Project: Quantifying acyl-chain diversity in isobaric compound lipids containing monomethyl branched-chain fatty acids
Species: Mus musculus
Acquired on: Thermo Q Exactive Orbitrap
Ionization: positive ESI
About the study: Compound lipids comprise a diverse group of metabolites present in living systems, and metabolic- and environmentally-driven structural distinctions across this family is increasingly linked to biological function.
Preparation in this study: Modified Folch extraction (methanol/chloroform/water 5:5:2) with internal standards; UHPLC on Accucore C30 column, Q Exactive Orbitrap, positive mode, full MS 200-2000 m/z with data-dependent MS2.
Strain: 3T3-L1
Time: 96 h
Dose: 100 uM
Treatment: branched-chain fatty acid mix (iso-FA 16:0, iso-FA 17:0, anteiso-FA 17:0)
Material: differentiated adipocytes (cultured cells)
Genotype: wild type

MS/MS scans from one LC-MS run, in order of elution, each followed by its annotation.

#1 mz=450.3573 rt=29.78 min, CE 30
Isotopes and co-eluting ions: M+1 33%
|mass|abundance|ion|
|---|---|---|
|60.081|100|C3H10N+|
|92.012|3||
|149.023|8|C8H5O3+|
Result: Composition C27H48NO4+; not identified further. Estimated probability 0.97.

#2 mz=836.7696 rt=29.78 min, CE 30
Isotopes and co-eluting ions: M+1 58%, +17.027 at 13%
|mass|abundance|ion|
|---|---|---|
|69.070|45|C5H9+|
|71.086|77|C5H11+|
|81.069|61|C6H9+|
|83.085|80|C6H11+|
|85.101|46|C6H13+|
|92.011|44||
|95.085|100|C7H11+|
|549.485|86|C35H65O4+|
|563.503|92|C36H67O4+|
|565.519|49|C36H69O4+|
Result: Lipid: TG 49:1 (C52H98O6, [M+NH4]+).

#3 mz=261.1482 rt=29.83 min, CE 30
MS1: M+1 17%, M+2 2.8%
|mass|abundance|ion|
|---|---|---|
|57.070|15|C4H9+|
|71.085|15|C5H11+|
|121.028|4||
|149.023|100|C8H5O3+|
Result: Composition C16H21O3+; not identified further. Likely class: Benzene and substituted derivatives. Estimated probability 1.00.

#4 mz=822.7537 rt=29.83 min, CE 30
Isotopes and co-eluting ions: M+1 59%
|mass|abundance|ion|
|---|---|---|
|57.070|49|C4H9+|
|71.085|56|C5H11+|
|81.070|57|C6H9+|
|83.085|47|C6H11+|
|85.101|35|C6H13+|
|95.085|75|C7H11+|
|97.101|37|C7H13+|
|109.100|52|C8H13+|
|549.485|100|C35H65O4+|
|551.504|46|C35H67O4+|
Result: [M+NH4]+ of TG 48:1, C51H96O6 (rule-based lipid annotation).

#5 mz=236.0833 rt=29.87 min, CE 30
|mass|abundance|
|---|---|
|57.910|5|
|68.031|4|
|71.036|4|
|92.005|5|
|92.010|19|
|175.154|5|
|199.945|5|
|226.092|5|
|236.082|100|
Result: No confident match or formula.

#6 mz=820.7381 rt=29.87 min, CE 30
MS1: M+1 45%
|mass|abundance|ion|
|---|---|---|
|57.070|34|C4H9+|
|69.070|46|C5H9+|
|81.070|52|C6H9+|
|83.086|32|C6H11+|
|95.086|40|C7H11+|
|97.101|33|C7H13+|
|121.101|24|C9H13+|
|135.118|25||
|547.470|49|C35H63O4+|
|549.485|100|C35H65O4+|
Result: Composition C51H98NO6+; not identified further. Likely class: Glycerolipids. Estimated probability 1.00.

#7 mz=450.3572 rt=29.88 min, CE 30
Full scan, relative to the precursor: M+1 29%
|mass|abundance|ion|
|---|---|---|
|57.070|2||
|60.081|100|C3H10N+|
|149.023|7|C8H5O3+|
Result: Ion formula probably C27H48NO4+. Estimated probability 0.56.

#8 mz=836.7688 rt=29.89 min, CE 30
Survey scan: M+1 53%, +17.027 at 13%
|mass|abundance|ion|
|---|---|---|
|71.085|22|C5H11+|
|81.070|19|C6H9+|
|95.085|30|C7H11+|
|109.101|20|C8H13+|
|537.483|29||
|549.487|58|C35H65O4+|
|551.500|23||
|563.500|100||
|565.521|47||
|577.518|32|C37H69O4+|
Result: [M+NH4]+ of TG 49:1, C52H98O6 (rule-based lipid annotation). Only the total of carbons and double bonds is known.

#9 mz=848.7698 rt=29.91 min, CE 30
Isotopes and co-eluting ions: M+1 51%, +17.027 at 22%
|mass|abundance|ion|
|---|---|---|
|69.070|27|C5H9+|
|81.070|38|C6H9+|
|83.085|62|C6H11+|
|92.011|38||
|95.085|100|C7H11+|
|97.101|37|C7H13+|
|135.117|25|C10H15+|
|549.484|40||
|575.498|52||
|577.516|61|C37H69O4+|
Result: Ion formula probably C53H102NO6+.

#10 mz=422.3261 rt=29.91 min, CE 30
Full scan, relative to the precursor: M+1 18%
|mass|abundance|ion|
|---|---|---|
|57.070|8|C4H9+|
|67.929|6||
|71.085|14|C5H11+|
|149.023|100|C8H5O3+|
|167.033|16|C8H7O4+|
|221.998|6||
Result: Ion C25H44NO4+, likely [M+NH4]+ of C25H40O4; structure open. Likely class: Benzene and substituted derivatives. Estimated probability 0.94.

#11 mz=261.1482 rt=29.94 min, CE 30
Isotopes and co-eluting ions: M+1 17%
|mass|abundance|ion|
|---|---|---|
|57.070|14|C4H9+|
|71.085|14|C5H11+|
|121.028|4|C7H5O2+|
|149.023|100|C8H5O3+|
Result: Composition C16H21O3+; not identified further. Likely class: Benzene and substituted derivatives. Estimated probability 1.00.

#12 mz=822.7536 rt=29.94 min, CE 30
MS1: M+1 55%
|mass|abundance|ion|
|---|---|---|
|57.070|52|C4H9+|
|69.070|47|C5H9+|
|71.086|70|C5H11+|
|81.069|45|C6H9+|
|83.085|47|C6H11+|
|92.008|70||
|95.085|76|C7H11+|
|109.101|42|C8H13+|
|549.488|100|C35H65O4+|
|551.501|45|C35H67O4+|
Result: Lipid: TG 48:1 (C51H96O6, [M+NH4]+). Only the total of carbons and double bonds is known.

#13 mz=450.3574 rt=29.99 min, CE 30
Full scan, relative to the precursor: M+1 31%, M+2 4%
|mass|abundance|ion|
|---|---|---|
|60.081|100|C3H10N+|
|88.112|2||
|92.012|2||
|149.023|9|C8H5O3+|
Result: Ion formula probably C27H48NO4+. Estimated probability 0.56.

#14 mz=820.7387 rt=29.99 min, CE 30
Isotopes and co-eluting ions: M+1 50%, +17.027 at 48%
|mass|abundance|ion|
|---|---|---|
|71.085|19|C5H11+|
|81.070|35|C6H9+|
|83.085|29|C6H11+|
|95.085|23|C7H11+|
|97.101|22|C7H13+|
|109.101|21|C8H13+|
|172.963|19||
|256.278|20||
|547.468|60||
|549.483|100||
Result: triacylglycerol; TG 48:2; C51H94O6; [M+NH4]+.

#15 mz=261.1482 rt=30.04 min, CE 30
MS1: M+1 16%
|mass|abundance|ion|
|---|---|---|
|57.070|15|C4H9+|
|71.085|15|C5H11+|
|121.028|4||
|149.023|100|C8H5O3+|
Result: Composition C16H21O3+; not identified further. Likely class: Benzene and substituted derivatives. Estimated probability 1.00.

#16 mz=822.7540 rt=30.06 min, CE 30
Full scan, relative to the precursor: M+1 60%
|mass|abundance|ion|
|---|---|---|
|57.070|18|C4H9+|
|69.070|12|C5H9+|
|71.085|17|C5H11+|
|81.069|12|C6H9+|
|83.085|9|C6H11+|
|95.085|20|C7H11+|
|97.101|14|C7H13+|
|109.101|14|C8H13+|
|549.487|100|C35H65O4+|
|551.503|51|C35H67O4+|
Result: triacylglycerol; TG 48:1; C51H96O6; [M+NH4]+. Only the total of carbons and double bonds is known.

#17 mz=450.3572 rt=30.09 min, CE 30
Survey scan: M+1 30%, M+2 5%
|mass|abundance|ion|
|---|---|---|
|60.081|100|C3H10N+|
|149.023|10|C8H5O3+|
Result: Ion formula probably C27H48NO4+. Estimated probability 0.56.

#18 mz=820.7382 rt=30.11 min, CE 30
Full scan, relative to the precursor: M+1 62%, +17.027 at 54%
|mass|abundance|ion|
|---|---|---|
|67.054|17|C5H7+|
|81.070|31|C6H9+|
|83.085|27|C6H11+|
|94.017|18||
|94.131|19||
|95.085|29|C7H11+|
|109.101|20|C8H13+|
|547.470|52|C35H63O4+|
|549.487|100|C35H65O4+|
|552.989|21||
Result: triacylglycerol; TG 48:2; C51H94O6; [M+NH4]+.

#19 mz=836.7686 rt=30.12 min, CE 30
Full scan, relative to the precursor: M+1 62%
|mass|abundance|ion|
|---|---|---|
|67.895|39||
|95.085|80|C7H11+|
|123.116|40|C9H15+|
|342.194|40||
|349.077|39||
|520.468|44||
|549.486|73|C35H65O4+|
|563.502|100|C36H67O4+|
|565.513|87||
|651.262|41||
Result: Ion formula probably C52H102NO6+.

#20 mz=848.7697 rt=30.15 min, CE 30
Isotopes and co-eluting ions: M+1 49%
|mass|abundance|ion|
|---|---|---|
|69.070|40|C5H9+|
|81.070|68|C6H9+|
|95.085|75|C7H11+|
|97.101|41|C7H13+|
|109.101|40|C8H13+|
|135.116|44|C10H15+|
|137.132|39|C10H17+|
|549.484|100|C35H65O4+|
|575.503|58|C37H67O4+|
|577.515|74||
Result: Composition C53H102NO6+; not identified further. Likely class: Glycerolipids. Estimated probability 1.00.

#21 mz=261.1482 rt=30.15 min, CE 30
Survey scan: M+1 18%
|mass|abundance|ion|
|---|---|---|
|57.070|15|C4H9+|
|71.085|14|C5H11+|
|121.028|3||
|149.023|100|C8H5O3+|
Result: Composition C16H21O3+; not identified further. Likely class: Benzene and substituted derivatives. Estimated probability 1.00.

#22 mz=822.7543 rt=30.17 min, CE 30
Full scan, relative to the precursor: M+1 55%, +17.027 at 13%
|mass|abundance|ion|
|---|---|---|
|57.070|29|C4H9+|
|69.070|34|C5H9+|
|71.085|40|C5H11+|
|81.070|30|C6H9+|
|83.085|27|C6H11+|
|95.085|76|C7H11+|
|109.101|40|C8H13+|
|355.363|25||
|549.488|100|C35H65O4+|
|551.500|56|C35H67O4+|
Result: Composition C51H100NO6+; not identified further. Likely class: Glycerolipids. Estimated probability 1.00.

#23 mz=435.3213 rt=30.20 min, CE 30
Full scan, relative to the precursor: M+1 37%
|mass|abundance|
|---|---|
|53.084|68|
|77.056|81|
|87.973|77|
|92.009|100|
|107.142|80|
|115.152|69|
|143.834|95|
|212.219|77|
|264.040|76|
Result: Unknown.

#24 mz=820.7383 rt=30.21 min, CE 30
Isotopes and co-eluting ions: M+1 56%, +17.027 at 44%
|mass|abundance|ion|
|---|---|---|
|57.070|10|C4H9+|
|69.070|10|C5H9+|
|81.070|19|C6H9+|
|83.085|14|C6H11+|
|95.085|16|C7H11+|
|121.101|10|C9H13+|
|135.116|11|C10H15+|
|237.220|13|C16H29O+|
|547.470|55|C35H63O4+|
|549.487|100|C35H65O4+|
Result: triacylglycerol; TG 48:2; C51H94O6; [M+NH4]+.

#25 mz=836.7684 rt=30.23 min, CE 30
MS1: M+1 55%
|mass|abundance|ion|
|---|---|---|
|71.085|23|C5H11+|
|81.070|24|C6H9+|
|83.085|21|C6H11+|
|95.085|32|C7H11+|
|109.101|25|C8H13+|
|537.487|24|C34H65O4+|
|549.487|54|C35H65O4+|
|563.499|100||
|565.518|47|C36H69O4+|
|577.516|21|C37H69O4+|
Result: Level 3: TG 49:1 | C52H98O6 | [M+NH4]+.

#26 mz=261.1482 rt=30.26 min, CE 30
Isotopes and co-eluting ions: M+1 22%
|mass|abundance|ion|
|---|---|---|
|57.070|16|C4H9+|
|71.085|17|C5H11+|
|121.028|4||
|149.023|100|C8H5O3+|
Result: Composition C16H21O3+; not identified further. Likely class: Benzene and substituted derivatives. Estimated probability 1.00.

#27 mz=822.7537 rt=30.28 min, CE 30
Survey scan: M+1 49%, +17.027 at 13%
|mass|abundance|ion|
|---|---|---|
|57.070|20|C4H9+|
|67.055|14|C5H7+|
|69.070|18|C5H9+|
|81.070|28|C6H9+|
|83.085|28|C6H11+|
|95.086|32|C7H11+|
|109.101|18|C8H13+|
|535.472|16|C34H63O4+|
|549.486|100|C35H65O4+|
|551.501|47|C35H67O4+|
Result: [M+NH4]+ of TG 48:1, C51H96O6 (rule-based lipid annotation). Only the total of carbons and double bonds is known.

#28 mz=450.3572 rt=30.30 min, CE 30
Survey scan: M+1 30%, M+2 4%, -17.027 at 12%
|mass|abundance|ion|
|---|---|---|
|60.081|100|C3H10N+|
|149.023|9|C8H5O3+|
|174.079|2||
Result: Composition C27H48NO4+; not identified further. Estimated probability 0.97.

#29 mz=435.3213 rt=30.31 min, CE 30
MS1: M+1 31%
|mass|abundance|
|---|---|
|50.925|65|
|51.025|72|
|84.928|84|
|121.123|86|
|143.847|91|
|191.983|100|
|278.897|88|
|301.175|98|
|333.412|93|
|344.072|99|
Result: Unknown.

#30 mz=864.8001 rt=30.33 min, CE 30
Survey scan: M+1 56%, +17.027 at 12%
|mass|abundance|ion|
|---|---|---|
|69.070|56|C5H9+|
|71.085|40|C5H11+|
|81.070|64|C6H9+|
|83.085|71|C6H11+|
|85.101|52|C6H13+|
|88.112|84||
|95.085|99|C7H11+|
|565.513|67||
|577.515|92||
|591.533|100|C38H71O4+|
Result: Composition C54H106NO6+; not identified further. Likely class: Glycerolipids. Estimated probability 1.00.

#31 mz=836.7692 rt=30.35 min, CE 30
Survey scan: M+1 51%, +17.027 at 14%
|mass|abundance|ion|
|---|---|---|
|69.070|55|C5H9+|
|71.085|51|C5H11+|
|81.070|57|C6H9+|
|83.085|65|C6H11+|
|92.006|47||
|92.012|55||
|95.085|100|C7H11+|
|109.101|64|C8H13+|
|549.480|49||
|563.498|97||
Result: Composition C52H102NO6+; not identified further. Likely class: Glycerolipids. Estimated probability 1.00.

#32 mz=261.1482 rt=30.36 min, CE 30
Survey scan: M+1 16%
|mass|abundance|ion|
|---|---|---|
|57.070|16|C4H9+|
|65.038|2||
|71.085|15|C5H11+|
|92.010|3||
|121.028|3||
|149.023|100|C8H5O3+|
Result: Composition C16H21O3+; not identified further. Likely class: Benzene and substituted derivatives. Estimated probability 1.00.

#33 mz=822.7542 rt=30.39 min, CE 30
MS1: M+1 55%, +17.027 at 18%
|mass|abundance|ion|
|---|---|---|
|67.054|27|C5H7+|
|69.070|39|C5H9+|
|71.085|41|C5H11+|
|81.070|37|C6H9+|
|83.085|26|C6H11+|
|95.085|48|C7H11+|
|109.101|34|C8H13+|
|135.117|28|C10H15+|
|549.487|100|C35H65O4+|
|551.505|36||
Result: triacylglycerol; TG 48:1; C51H96O6; [M+NH4]+.

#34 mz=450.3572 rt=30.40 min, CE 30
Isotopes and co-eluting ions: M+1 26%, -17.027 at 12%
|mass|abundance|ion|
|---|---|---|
|60.081|100|C3H10N+|
|149.023|9|C8H5O3+|
Result: Composition C27H48NO4+; not identified further. Estimated probability 0.97.

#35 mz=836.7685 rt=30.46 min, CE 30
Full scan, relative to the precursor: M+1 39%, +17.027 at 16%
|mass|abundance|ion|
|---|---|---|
|71.085|31|C5H11+|
|81.070|42|C6H9+|
|95.085|50|C7H11+|
|109.101|40|C8H13+|
|537.488|37|C34H65O4+|
|549.486|89|C35H65O4+|
|551.505|47||
|563.498|100||
|565.517|43|C36H69O4+|
|577.521|37||
Result: triacylglycerol; TG 49:1; C52H98O6; [M+NH4]+. Sum composition; the individual chains are not resolved.

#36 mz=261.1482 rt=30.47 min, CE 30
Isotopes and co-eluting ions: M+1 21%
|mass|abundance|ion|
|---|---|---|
|57.070|16|C4H9+|
|71.085|15|C5H11+|
|121.028|4||
|149.023|100|C8H5O3+|
Result: Composition C16H21O3+; not identified further. Likely class: Benzene and substituted derivatives. Estimated probability 1.00.

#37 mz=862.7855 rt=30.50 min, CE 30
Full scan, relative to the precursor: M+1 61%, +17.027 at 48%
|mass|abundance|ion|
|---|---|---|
|69.070|52|C5H9+|
|71.085|37|C5H11+|
|81.070|100|C6H9+|
|83.085|61|C6H11+|
|92.007|61||
|95.085|70|C7H11+|
|97.101|60|C7H13+|
|109.101|47|C8H13+|
|121.102|34|C9H13+|
|123.116|32|C9H15+|
Result: Composition C54H104NO6+; not identified further. Likely class: Glycerolipids. Estimated probability 1.00.

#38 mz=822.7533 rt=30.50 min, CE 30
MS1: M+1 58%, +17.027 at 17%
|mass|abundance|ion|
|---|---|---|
|57.070|51|C4H9+|
|67.054|33|C5H7+|
|71.085|39|C5H11+|
|81.070|35|C6H9+|
|83.086|33|C6H11+|
|92.007|33||
|92.013|38||
|95.086|58|C7H11+|
|549.488|100|C35H65O4+|
|551.501|47|C35H67O4+|
Result: Composition C51H100NO6+; not identified further. Likely class: Glycerolipids. Estimated probability 1.00.
